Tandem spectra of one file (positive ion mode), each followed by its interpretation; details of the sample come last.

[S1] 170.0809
95.0129[100] C5H3O2+ (loss of C3H9NO)
124.0395[43] C6H6NO2+ (loss of C2H6O)
124.0759[34] C7H10NO+ (loss of CH2O2)
170.0810[20] precursor
152.0708[16] C8H10NO2+ (loss of H2O)
110.0602[15] C6H8NO+ (loss of C2H4O2)
142.0864[11] C7H12NO2+ (loss of CO)
111.0442[8] C6H7O2+ (loss of C2H5NO)
72.0811[7] C4H10N+ (loss of C4H2O3)
96.0809[6] C6H10N+ (loss of C2H2O3)
Interpretation: C8H12NO3+; most likely C8H11NO3 as [M+H]+. No structure assigned. It comes off at 54 s.

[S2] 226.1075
151.0392[100] C8H7O3+ (loss of C3H9NO)
226.1077[43] precursor
126.0550[8] C6H8NO2+
208.0970[8] C11H14NO3+ (loss of H2O)
203.0226[5]
152.0426[5]
207.1130[4]
180.1017[4]
209.1291[3]
Interpretation: Composition C11H16NO4+; not identified further. It comes off at 56 s.

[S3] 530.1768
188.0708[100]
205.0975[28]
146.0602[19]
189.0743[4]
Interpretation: Unassigned. It comes off at 56 s.

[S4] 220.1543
60.0449[100] C2H6NO+
220.1545[81] precursor
202.1440[66] C10H20NO3+ (loss of H2O)
184.1334[49] C10H18NO2+ (loss of 2 H2O)
202.0982[33]
174.0914[32]
166.1229[31] C10H16NO+ (loss of 3 H2O)
174.1033[24]
121.1012[24] C9H13+ (loss of CH9NO4)
70.0655[23] C4H8N+
Interpretation: C10H22NO4+; most likely C10H21NO4 as [M+H]+. No structure assigned. It comes off at 59 s.

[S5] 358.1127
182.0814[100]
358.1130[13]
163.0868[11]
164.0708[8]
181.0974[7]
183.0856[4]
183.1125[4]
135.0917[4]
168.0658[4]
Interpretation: Not annotated. It comes off at 64 s.

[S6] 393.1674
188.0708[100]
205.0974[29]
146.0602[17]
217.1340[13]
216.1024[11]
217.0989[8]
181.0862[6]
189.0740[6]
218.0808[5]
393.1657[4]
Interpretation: Unknown. It comes off at 65 s.

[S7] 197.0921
121.0285[100] C7H5O2+ (loss of C2H8N2O)
151.0866[94] C8H11N2O+ (loss of CH2O2)
197.0921[65] precursor
109.0761[39] C6H9N2+ (loss of C3H4O3)
140.0343[39] C6H6NO3+ (loss of C3H7N)
122.0318[27]
179.0816[27] C9H11N2O2+ (loss of H2O)
134.0965[24]
151.0505[22] C7H7N2O2+ (loss of C2H6O)
81.0337[19] C5H5O+
Interpretation: C9H13N2O3+; most likely C9H12N2O3 as [M+H]+. No structure assigned. It comes off at 66 s.

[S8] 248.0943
231.0687[100] C10H15O4S+ (loss of NH3)
107.0492[91] C7H7O+
171.0653[63] C8H11O4+ (loss of C2H7NS)
135.0441[50] C8H7O2+
86.0966[34]
153.0547[32] C8H9O3+ (loss of C2H9NOS)
130.0499[26]
201.1231[24]
91.0543[21] C7H7+
132.1019[21]
Interpretation: Composition C10H18NO4S+; not identified further. It comes off at 66 s.

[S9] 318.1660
143.0704[100] C7H11O3+
159.0766[57] C6H11N2O3+
86.0966[38] C5H12N+
187.0715[23] C7H11N2O4+
132.1020[21] C6H14NO2+
215.1394[19] C10H19N2O3+
141.0547[15] C7H9O3+
141.0184[10] C6H5O4+
85.0287[10] C4H5O2+
197.0743[9]
Interpretation: C13H24N3O6+; most likely C13H23N3O6 as [M+H]+. No structure assigned. It comes off at 67 s.

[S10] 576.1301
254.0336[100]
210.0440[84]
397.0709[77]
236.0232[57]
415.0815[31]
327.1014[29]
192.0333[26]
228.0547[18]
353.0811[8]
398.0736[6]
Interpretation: No confident match or formula. It comes off at 69 s.

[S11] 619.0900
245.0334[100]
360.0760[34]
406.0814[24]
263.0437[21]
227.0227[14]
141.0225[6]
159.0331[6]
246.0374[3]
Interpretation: Unassigned. It comes off at 70 s.

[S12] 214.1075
196.0970[100] C10H14NO3+ (loss of H2O)
168.1020[71] C9H14NO2+ (loss of CH2O2)
142.1228[54] C8H16NO+ (loss of C2O3)
98.0601[52] C5H8NO+
153.0548[43] C8H9O3+ (loss of C2H7NO)
214.1074[32] precursor
150.0075[25]
154.0862[23] C8H12NO2+ (loss of C2H4O2)
150.0905[18]
101.0598[16] C5H9O2+
Interpretation: C10H16NO4+; most likely C10H15NO4 as [M+H]+. No structure assigned. It comes off at 71 s.
Structure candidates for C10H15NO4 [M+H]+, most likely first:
kainic acid, C=C(C)C1CNC(C(=O)O)C1CC(=O)O 27%
CC1(C)OC(=O)CC2C(C(=O)O)NCC21 6%
not listed 67%

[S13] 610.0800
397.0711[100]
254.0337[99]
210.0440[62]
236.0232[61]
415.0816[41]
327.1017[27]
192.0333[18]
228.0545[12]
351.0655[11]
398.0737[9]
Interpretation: Not annotated. It comes off at 72 s.

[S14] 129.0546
69.0339[100] C4H5O+ (loss of C2H4O2)
55.0548[65] C4H7+ (loss of C2H2O3)
83.0494[40] C5H7O+ (loss of CH2O2)
84.0446[34]
129.0547[29] precursor
111.0442[27] C6H7O2+ (loss of H2O)
101.0598[8] C5H9O2+ (loss of CO)
83.0857[8]
59.0497[7] C3H7O+ (loss of C3H2O2)
84.0810[7]
Interpretation: C6H9O3+; most likely C6H8O3 as [M+H]+. No structure assigned. It comes off at 73 s.
Structure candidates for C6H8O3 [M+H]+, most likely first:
2-Acetylbutyrolactone, CC(=O)C1CCOC1=O 22%
5-acetyloxolan-2-one, CC(=O)C1CCC(=O)O1 6%
3,3a,4,6a-tetrahydro-2H-furo[2,3-b]furan-5-one, O=C1CC2CCOC2O1 6%
not listed 66%

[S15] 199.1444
140.1070[100] C8H14NO+ (loss of C2H5NO)
199.1441[44] precursor
157.1337[39] C8H17N2O+ (loss of C2H2O)
98.0601[12] C5H8NO+
139.1230[10] C8H15N2+ (loss of C2H4O2)
81.0337[8] C5H5O+
105.0336[8] C7H5O+ (loss of C3H14N2O)
153.1387[7] C9H17N2+ (loss of CH2O2)
154.0863[6] C8H12NO2+ (loss of C2H7N)
126.0914[5] C7H12NO+ (loss of C3H7NO)
Interpretation: Composition C10H19N2O2+; not identified further. It comes off at 74 s.

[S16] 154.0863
154.0865[100] precursor
108.0809[38] C7H10N+ (loss of CH2O2)
126.0915[26] C7H12NO+ (loss of CO)
124.0759[24] C7H10NO+ (loss of CH2O)
136.0758[21] C8H10NO+ (loss of H2O)
81.0701[16] C6H9+ (loss of C2H3NO2)
109.0650[15] C7H9O+ (loss of CH3NO)
125.0711[15]
111.0442[11] C6H7O2+ (loss of C2H5N)
136.0394[10]
Interpretation: Composition C8H12NO2+; not identified further. It comes off at 75 s.

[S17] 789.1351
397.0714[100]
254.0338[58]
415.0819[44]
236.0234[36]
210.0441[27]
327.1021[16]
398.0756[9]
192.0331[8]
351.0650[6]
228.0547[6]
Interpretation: Unassigned. It comes off at 75 s.

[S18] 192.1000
128.1071[100] C7H14NO+ (loss of C2HNaO)
146.0602[23]
192.1019[13] precursor
163.0587[11]
108.0479[10]
174.0669[9]
90.0374[6]
57.0704[4]
129.1105[3]
Interpretation: Composition C9H15NNaO2+; not identified further. Another ion of the same compound would help confirm this. It comes off at 77 s.

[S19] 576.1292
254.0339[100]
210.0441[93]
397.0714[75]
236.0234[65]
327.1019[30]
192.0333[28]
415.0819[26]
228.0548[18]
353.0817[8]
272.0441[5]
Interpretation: Unknown. It comes off at 80 s.

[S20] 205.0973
205.0974[100] precursor
177.1025[32] C10H13N2O+ (loss of CO)
188.0707[26] C11H10NO2+ (loss of NH3)
132.0810[24] C9H10N+ (loss of C2H3NO2)
146.0602[21] C9H8NO+ (loss of C2H5NO)
68.0499[16] C4H6N+
149.0712[15] C8H9N2O+ (loss of C3H4O)
187.0867[12] C11H11N2O+ (loss of H2O)
82.0654[11] C5H8N+
70.0655[10] C4H8N+
Interpretation: Composition C11H13N2O2+; not identified further. It comes off at 82 s.

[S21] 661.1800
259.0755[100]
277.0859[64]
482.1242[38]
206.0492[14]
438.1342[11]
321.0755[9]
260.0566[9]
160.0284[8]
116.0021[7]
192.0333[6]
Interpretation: Unknown. It comes off at 82 s.

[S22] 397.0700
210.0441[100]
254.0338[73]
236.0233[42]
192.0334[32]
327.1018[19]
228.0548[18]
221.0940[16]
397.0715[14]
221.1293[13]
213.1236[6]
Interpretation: No confident match or formula. It comes off at 83 s.

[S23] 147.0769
84.0446[100] C4H6NO+ (loss of CH5NO2)
130.0501[87] C5H8NO3+ (loss of NH3)
101.0711[6] C4H9N2O+ (loss of CH2O2)
147.0779[5] precursor
118.0653[5]
119.0494[5]
84.0810[4]
105.0336[4]
102.0551[4] C4H8NO2+ (loss of CH3NO)
91.0543[4]
Interpretation: [M+H]+ of Glutamine (C5H10N2O3); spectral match. N=C(O)CCC(N)C(=O)O. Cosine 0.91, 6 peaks. It comes off at 84 s.

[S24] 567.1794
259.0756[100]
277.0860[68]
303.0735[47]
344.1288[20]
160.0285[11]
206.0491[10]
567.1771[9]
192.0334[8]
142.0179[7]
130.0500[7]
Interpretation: Unassigned. It comes off at 85 s.

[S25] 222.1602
205.1340[100] C12H17N2O+ (loss of NH3)
147.0554[39]
222.1605[36] precursor
105.0337[25] C7H5O+
72.0812[20] C4H10N+
163.0869[14] C9H11N2O+ (loss of C3H9N)
151.0869[10] C8H11N2O+ (loss of C4H9N)
205.0976[8]
177.1027[6] C10H13N2O+ (loss of C2H7N)
106.0370[6]
Interpretation: C12H20N3O+; most likely C12H19N3O as [M+H]+. No structure assigned. It comes off at 86 s.

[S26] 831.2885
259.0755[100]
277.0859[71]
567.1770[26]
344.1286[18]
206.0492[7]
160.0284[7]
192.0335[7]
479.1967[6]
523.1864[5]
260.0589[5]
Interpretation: Unknown. It comes off at 86 s.

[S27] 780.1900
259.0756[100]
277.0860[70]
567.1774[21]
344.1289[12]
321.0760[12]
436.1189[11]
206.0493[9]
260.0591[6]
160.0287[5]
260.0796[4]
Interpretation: No annotation. It comes off at 87 s.

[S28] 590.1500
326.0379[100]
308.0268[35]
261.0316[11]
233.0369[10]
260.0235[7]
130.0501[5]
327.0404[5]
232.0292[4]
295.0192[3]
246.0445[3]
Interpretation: No annotation. It comes off at 88 s.

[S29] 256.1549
238.1442[100] C13H20NO3+ (loss of H2O)
256.1550[52] precursor
220.1337[17] C13H18NO2+ (loss of 2 H2O)
209.0963[15]
124.0760[13] C7H10NO+
105.0337[13] C7H5O+
130.0654[11] C9H8N+
211.1807[10]
74.0605[9] C3H8NO+
160.0759[8] C10H10NO+ (loss of C3H12O3)
Interpretation: C13H22NO4+; most likely C13H21NO4 as [M+H]+. No structure assigned. It comes off at 88 s.

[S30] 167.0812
167.0818[100] precursor
139.0868[47] C7H11N2O+ (loss of CO)
121.0762[35] C7H9N2+ (loss of CH2O2)
123.0918[22] C7H11N2+ (loss of CO2)
149.0712[21] C8H9N2O+ (loss of H2O)
138.0551[10] C7H8NO2+ (loss of CH3N)
80.0498[9] C5H6N+ (loss of C3H5NO2)
87.0443[9] C4H7O2+ (loss of C4H4N2)
109.0286[7] C6H5O2+ (loss of C2H6N2)
122.0846[6] C7H10N2+•
Interpretation: C8H11N2O2+; most likely C8H10N2O2 as [M+H]+. No structure assigned. It comes off at 88 s.

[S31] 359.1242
105.0337[100] C7H5O+
180.0658[28] C9H10NO3+
182.0815[20] C9H12NO3+
168.0658[9] C8H10NO3+
182.1170[5]
183.0854[4]
238.0536[4]
165.1028[4]
183.1119[4]
Interpretation: Composition C18H19N2O6+; not identified further. Class: Benzene and substituted derivatives. It comes off at 89 s.
Structure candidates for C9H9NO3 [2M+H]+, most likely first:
Hippuric acid, O=C(O)CNC(=O)c1ccccc1 30%
not listed 70%

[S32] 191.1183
130.0654[100] C9H8N+ (loss of C2H7NO)
146.0603[25] C9H8NO+ (loss of C2H7N)
81.0338[15] C5H5O+
191.1182[15] precursor
72.0812[13] C4H10N+
144.1022[12]
174.0917[11] C11H12NO+ (loss of NH3)
147.0477[10]
162.0553[10]
175.0791[10]
Interpretation: C11H15N2O+; most likely C11H14N2O as [M+H]+. No structure assigned. Class: Indoles and derivatives. It comes off at 92 s.
Structure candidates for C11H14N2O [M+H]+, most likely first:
Tryptophanol, NC(CO)Cc1c[nH]c2ccccc12 9%
2-[(5-methyl-1H-indol-3-yl)oxy]ethanamine, Cc1ccc2[nH]cc(OCCN)c2c1 4%
not listed 87%

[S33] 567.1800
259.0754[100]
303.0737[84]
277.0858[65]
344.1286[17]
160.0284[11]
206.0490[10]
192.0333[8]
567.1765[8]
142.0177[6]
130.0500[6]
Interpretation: Unassigned. It comes off at 96 s.

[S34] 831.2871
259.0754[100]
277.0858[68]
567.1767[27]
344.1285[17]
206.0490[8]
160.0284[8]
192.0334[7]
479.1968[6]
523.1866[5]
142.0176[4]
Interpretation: Not annotated. It comes off at 97 s.

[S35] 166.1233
166.1228[100] precursor
96.0445[99] C5H6NO+ (loss of C5H10)
139.0867[35]
71.0859[15] C5H11+ (loss of C5H5NO)
87.0442[13]
123.0918[13]
80.0497[12] C5H6N+ (loss of C5H10O)
136.0758[5] C8H10NO+ (loss of C2H6)
119.0605[5]
121.0760[5]
Interpretation: Composition C10H16NO+; not identified further. It comes off at 97 s.

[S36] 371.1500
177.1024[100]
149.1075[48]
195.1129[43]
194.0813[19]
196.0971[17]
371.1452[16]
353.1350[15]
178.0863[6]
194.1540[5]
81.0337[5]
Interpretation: Unassigned. It comes off at 98 s.

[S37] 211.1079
165.1024[100] C9H13N2O+ (loss of CH2O2)
211.1080[89] precursor
147.0918[49] C9H11N2+ (loss of CH2O2 + H2O)
193.0974[45] C10H13N2O2+ (loss of H2O)
123.0918[42] C7H11N2+ (loss of C3H4O3)
175.0869[34] C10H11N2O+ (loss of 2 H2O)
150.0915[16] C9H12NO+ (loss of CH3NO2)
72.0811[14] C4H10N+
122.0966[13] C8H12N+ (loss of C2H3NO3)
137.1074[8] C8H13N2+ (loss of C2H2O3)
Interpretation: C10H15N2O3+; most likely C10H14N2O3 as [M+H]+. No structure assigned. It comes off at 99 s.

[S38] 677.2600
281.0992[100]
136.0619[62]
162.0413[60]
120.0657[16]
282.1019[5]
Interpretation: Unassigned. It comes off at 99 s.

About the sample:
Source: Homo sapiens
Mass spectrometer: Q Exactive
Study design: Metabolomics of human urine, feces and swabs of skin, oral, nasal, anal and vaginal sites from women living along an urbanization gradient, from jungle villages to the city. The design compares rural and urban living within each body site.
Sample metadata: method: C18 positive ESI, Q Exactive; extract: methanol; clinical group: healthy; material: urine
Project: Amerindians UrbanizationGradient
